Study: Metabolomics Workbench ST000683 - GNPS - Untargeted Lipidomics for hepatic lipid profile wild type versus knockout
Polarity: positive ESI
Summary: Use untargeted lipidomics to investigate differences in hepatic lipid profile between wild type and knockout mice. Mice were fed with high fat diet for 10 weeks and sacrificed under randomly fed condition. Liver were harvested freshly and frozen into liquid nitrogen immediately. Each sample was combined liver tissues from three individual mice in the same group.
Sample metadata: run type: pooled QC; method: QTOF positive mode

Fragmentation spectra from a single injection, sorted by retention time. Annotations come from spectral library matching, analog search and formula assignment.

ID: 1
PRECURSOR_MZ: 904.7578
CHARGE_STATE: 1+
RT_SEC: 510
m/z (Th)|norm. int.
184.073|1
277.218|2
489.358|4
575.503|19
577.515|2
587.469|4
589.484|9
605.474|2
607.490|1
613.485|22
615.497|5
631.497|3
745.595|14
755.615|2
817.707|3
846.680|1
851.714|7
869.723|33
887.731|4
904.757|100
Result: C55H102NO8+; most likely C55H98O8 as [M+NH4]+. No structure assigned. Likely class: Glycerolipids. Confidence 0.97.
Fragment ions: 277.218 C18H29O2+; 489.358 C30H49O5+; 575.503 C37H67O4+; 587.469 C37H63O5+; 589.484 C37H65O5+; 605.474 C37H65O6+; 615.497 C39H67O5+; 631.497 C39H67O6+; 745.595 C46H81O7+; 851.714 C55H95O6+; 869.723 C55H97O7+; 887.731 C55H99O8+; 904.757 precursor

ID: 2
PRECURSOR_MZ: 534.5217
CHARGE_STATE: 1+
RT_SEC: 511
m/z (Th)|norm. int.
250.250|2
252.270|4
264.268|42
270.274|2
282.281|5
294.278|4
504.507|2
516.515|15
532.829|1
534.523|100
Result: ceramide; Cer 18:1;O2/17:0; C35H69NO3; [M+H-H2O]+.
Fragment ions: 252.270 C17H34N+; 264.268 C18H34N+; 282.281 C18H36NO+; 294.278 C19H36NO+; 516.515 C35H66NO+; 534.523 precursor

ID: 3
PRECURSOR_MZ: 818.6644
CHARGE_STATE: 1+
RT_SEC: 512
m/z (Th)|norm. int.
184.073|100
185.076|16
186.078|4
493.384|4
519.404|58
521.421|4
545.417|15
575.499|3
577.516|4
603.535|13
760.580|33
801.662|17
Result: Level 3: PC 38:0 | C46H92NO8P | [M+H]+.
Fragment ions: 184.073 C5H15NO4P+; 760.580 C42H83NO8P+

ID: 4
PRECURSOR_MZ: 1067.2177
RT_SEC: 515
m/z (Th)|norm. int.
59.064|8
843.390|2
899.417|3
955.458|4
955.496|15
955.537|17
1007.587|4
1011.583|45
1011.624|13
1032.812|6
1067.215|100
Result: Unknown.

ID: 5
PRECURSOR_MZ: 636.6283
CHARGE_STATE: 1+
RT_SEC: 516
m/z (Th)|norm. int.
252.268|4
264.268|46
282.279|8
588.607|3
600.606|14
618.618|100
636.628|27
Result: Cer 18:1;O2/23:0, C41H81NO3, [M+H]+; ceramide by its class-specific fragments.
Fragment ions: 252.268 C17H34N+; 264.268 C18H34N+; 282.279 C18H36NO+; 600.606 C41H78NO+; 618.618 C41H80NO2+; 636.628 precursor

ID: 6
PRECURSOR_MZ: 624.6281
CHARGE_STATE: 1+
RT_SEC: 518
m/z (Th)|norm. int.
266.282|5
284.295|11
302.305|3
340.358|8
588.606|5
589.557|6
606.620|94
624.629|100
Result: Lipid Cer 40:0;O2 (C40H81NO3, [M+H]+), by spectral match. Belongs to ceramide.
Fragment ions: 284.295 C18H38NO+; 302.305 C18H40NO2+; 340.358 C22H46NO+; 588.606 C40H78NO+; 606.620 C40H80NO2+; 624.629 precursor

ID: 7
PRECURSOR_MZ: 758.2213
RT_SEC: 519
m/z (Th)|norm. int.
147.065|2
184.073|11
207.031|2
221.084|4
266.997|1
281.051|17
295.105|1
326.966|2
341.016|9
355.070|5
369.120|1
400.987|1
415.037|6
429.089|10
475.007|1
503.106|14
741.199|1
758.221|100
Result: Unknown.

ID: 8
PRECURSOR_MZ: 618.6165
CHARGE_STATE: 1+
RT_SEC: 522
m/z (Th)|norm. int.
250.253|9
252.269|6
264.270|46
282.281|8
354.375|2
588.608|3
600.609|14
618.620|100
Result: Ion formula C41H80NO2+; adduct and structure open. Likely class: Sphingolipids. Confidence 1.00.
Fragment ions: 250.253 C17H32N+; 252.269 C17H34N+; 264.270 C18H34N+; 282.281 C18H36NO+; 588.608 C40H78NO+; 600.609 C41H78NO+; 618.620 precursor

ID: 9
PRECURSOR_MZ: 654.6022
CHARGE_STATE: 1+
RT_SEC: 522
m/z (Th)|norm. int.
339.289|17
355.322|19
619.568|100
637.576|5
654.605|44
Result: C40H80NO5+; most likely C40H76O5 as [M+NH4]+. No structure assigned. Likely class: Glycerolipids. Confidence 0.99.
Fragment ions: 339.289 C21H39O3+; 355.322 C22H43O3+; 619.568 C40H75O4+; 637.576 C40H77O5+; 654.605 precursor

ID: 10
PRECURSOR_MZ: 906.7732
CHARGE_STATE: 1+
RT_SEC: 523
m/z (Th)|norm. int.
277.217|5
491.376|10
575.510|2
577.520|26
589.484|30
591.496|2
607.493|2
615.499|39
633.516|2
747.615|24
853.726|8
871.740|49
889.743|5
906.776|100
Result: Ion formula C55H104NO8+; adduct and structure open. Likely class: Glycerolipids. Confidence 0.99.
Fragment ions: 277.217 C18H29O2+; 577.520 C37H69O4+; 589.484 C37H65O5+; 607.493 C37H67O6+; 747.615 C46H83O7+; 853.726 C55H97O6+; 871.740 C55H99O7+; 906.776 precursor

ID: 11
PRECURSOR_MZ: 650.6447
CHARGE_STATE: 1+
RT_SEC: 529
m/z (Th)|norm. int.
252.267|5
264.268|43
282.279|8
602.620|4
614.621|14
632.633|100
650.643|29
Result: Head-group and chain ions give ceramide: Cer 18:1;O2/24:0, C42H83NO3, [M+H]+.
Fragment ions: 252.267 C17H34N+; 264.268 C18H34N+; 282.279 C18H36NO+; 602.620 C41H80NO+; 614.621 C42H80NO+; 632.633 C42H82NO2+; 650.643 precursor

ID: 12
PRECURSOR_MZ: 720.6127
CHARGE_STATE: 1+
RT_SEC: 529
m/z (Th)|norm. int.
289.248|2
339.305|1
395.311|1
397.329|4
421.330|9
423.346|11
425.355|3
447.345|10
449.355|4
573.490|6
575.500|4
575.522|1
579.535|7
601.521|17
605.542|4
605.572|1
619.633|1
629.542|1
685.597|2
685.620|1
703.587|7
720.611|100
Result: Ion formula C44H82NO6+; adduct and structure open. Confidence 0.92.
Fragment ions: 339.305 C25H39+; 397.329 C24H45O4+; 421.330 C26H45O4+; 423.346 C26H47O4+; 447.345 C28H47O4+; 573.490 C37H65O4+; 575.500 C37H67O4+; 579.535 C37H71O4+; 601.521 C39H69O4+; 605.542 C38H71NO4+•; 685.597 C44H79NO4+•; 703.587 C44H79O6+; 720.611 precursor

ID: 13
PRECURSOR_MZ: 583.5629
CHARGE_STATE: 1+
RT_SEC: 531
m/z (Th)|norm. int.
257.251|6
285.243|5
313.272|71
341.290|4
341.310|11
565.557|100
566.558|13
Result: Ion formula C37H75O4+; adduct and structure open. Likely class: Glycerolipids. Confidence 1.00.
Fragment ions: 285.243 C17H33O3+; 313.272 C19H37O3+; 565.557 C37H73O3+

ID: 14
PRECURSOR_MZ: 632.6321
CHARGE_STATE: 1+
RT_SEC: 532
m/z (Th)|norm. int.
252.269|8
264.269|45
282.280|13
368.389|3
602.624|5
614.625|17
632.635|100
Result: Ion formula C42H82NO2+; adduct and structure open. Likely class: Sphingolipids. Confidence 1.00. May be an in-source fragment of 11.
Fragment ions: 252.269 C17H34N+; 264.269 C18H34N+; 282.280 C18H36NO+; 368.389 C24H50NO+; 602.624 C41H80NO+; 614.625 C42H80NO+; 632.635 precursor

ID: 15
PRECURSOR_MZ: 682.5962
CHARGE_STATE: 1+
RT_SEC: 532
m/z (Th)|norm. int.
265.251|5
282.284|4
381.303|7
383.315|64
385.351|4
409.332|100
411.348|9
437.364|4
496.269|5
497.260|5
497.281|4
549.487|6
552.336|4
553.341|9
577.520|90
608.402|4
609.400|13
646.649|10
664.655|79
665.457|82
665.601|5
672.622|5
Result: [M+NH4]+ of TG 38:1, C41H76O6 (rule-based lipid annotation).
Fragment ions: 383.315 C23H43O4+; 409.332 C25H45O4+; 411.348 C25H47O4+; 549.487 C35H65O4+; 577.520 C37H69O4+

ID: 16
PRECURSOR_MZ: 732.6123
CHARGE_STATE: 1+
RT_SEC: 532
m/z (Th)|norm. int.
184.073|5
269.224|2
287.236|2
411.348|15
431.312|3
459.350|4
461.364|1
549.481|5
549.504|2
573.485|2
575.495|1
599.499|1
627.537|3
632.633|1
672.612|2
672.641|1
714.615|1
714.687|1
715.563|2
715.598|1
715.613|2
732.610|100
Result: Formula only (level 4): ion C45H82NO6+; adduct uncertain.
Fragment ions: 184.073 C9H12O4+•; 287.236 C20H31O+; 411.348 C25H47O4+; 459.350 C29H47O4+; 461.364 C29H49O4+; 573.485 C37H65O4+; 632.633 C42H82NO2+; 715.613 C45H81NO5+•; 732.610 precursor

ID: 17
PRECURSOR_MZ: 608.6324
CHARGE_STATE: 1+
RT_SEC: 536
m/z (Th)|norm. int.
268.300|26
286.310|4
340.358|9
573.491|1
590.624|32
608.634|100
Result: C40H82NO2+; most likely C40H81NO2 as [M+H]+. No structure assigned. Likely class: Fatty Acyls. Confidence 1.00.
Ranked candidates for C40H81NO2 [M+H]+: N-[(2S,3R)-3-hydroxyoctadecan-2-yl]docosanamide, CCCCCCCCCCCCCCCCCCCCCC(=O)NC(C)C(O)CCCCCCCCCCCCCCC, p=0.30; CCCCCCCCCCCCCCCCCCCCCC(=O)NC(CO)CCCCCCCCCCCCCCCC (in silico), p=0.05; something else, p=0.65
Fragment ions: 268.300 C18H38N+; 286.310 C18H40NO+; 340.358 C22H46NO+; 590.624 C40H80NO+; 608.634 precursor

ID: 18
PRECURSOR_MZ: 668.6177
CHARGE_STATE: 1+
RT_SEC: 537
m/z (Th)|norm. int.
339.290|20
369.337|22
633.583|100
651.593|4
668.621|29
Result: [M+NH4]+ of DG 18:1_20:0, C41H78O5 (rule-based lipid annotation).
Fragment ions: 339.290 C21H39O3+; 369.337 C23H45O3+; 633.583 C41H77O4+; 668.621 precursor

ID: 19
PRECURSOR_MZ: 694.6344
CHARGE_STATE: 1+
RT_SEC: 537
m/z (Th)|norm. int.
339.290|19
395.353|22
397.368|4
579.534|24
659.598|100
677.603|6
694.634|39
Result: Level 3: DG 18:1_22:1 | C43H80O5 | [M+NH4]+.
Fragment ions: 339.290 C21H39O3+; 395.353 C25H47O3+; 397.368 C25H49O3+; 579.534 C37H71O4+; 659.598 C43H79O4+; 694.634 precursor

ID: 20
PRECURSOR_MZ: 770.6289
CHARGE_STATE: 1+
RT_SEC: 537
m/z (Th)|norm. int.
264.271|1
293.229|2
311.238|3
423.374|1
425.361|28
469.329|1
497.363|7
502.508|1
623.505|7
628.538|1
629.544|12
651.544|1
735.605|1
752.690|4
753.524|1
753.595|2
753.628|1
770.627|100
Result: [M+NH4]+ of TG 45:6, C48H80O6 (rule-based lipid annotation). Sum composition; the individual chains are not resolved.
Fragment ions: 293.229 C22H29+; 311.238 C22H31O+; 425.361 C26H49O4+; 469.329 C30H45O4+; 497.363 C32H49O4+; 623.505 C41H67O4+; 770.627 precursor

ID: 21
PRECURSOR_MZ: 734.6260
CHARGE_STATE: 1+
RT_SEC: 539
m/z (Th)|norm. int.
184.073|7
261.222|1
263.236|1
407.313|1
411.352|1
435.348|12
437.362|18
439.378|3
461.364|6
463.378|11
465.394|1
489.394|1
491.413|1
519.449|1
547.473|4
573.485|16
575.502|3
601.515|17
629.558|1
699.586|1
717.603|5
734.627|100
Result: Level 3: TG 42:3 | C45H80O6 | [M+NH4]+.
Fragment ions: 261.222 C18H29O+; 263.236 C18H31O+; 435.348 C27H47O4+; 437.362 C27H49O4+; 439.378 C27H51O4+; 461.364 C29H49O4+; 463.378 C29H51O4+; 465.394 C29H53O4+; 489.394 C31H53O4+; 547.473 C35H63O4+; 573.485 C37H65O4+; 575.502 C37H67O4+; 717.603 C45H81O6+; 734.627 precursor

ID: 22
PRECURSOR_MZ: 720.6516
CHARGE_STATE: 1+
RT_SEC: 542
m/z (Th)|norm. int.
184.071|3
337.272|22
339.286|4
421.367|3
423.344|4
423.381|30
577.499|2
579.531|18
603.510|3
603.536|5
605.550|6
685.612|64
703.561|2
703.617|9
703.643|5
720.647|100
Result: Level 3: DG 18:2_24:1 | C45H82O5 | [M+NH4]+. Double-bond positions are not determined.
Fragment ions: 337.272 C21H37O3+; 423.344 C26H47O4+; 423.381 C27H51O3+; 603.536 C39H71O4+; 605.550 C39H73O4+; 685.612 C45H81O4+; 720.647 precursor

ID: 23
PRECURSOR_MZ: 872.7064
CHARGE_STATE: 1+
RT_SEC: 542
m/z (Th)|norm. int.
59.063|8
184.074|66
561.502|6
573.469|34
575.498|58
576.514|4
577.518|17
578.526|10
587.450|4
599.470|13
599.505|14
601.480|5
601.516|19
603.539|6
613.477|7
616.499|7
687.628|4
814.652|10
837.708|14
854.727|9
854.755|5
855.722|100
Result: PC 42:1, C50H98NO8P, [M+H]+; phosphatidylcholine by its class-specific fragments.
Fragment ions: 184.074 C5H15NO4P+; 561.502 C33H70O4P+; 573.469 C33H66O5P+; 576.514 C33H71NO4P+; 577.518 C37H69O4+; 578.526 C33H73NO4P+; 613.477 C32H70O8P+; 687.628 C45H83O4+

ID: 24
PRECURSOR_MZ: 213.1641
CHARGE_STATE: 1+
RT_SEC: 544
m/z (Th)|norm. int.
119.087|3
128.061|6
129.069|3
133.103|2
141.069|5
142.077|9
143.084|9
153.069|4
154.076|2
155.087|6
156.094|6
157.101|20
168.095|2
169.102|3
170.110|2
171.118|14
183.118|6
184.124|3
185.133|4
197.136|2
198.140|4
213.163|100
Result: Ion formula C16H21+; adduct and structure open. Confidence 1.00.
Fragment ions: 119.087 C9H11+; 129.069 C10H9+; 141.069 C11H9+; 142.077 C11H10+•; 156.094 C12H12+•; 157.101 C12H13+; 169.102 C13H13+; 183.118 C14H15+; 184.124 C14H16+•; 185.133 C14H17+; 198.140 C15H18+•; 213.163 precursor

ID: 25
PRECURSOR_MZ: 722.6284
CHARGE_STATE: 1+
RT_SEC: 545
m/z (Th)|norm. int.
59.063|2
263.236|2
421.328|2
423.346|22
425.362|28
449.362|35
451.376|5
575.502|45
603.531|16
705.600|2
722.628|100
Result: triacylglycerol; TG 41:2; C44H80O6; [M+NH4]+.
Fragment ions: 263.236 C18H31O+; 423.346 C26H47O4+; 425.362 C26H49O4+; 449.362 C28H49O4+; 451.376 C28H51O4+; 575.502 C37H67O4+; 603.531 C39H71O4+; 722.628 precursor
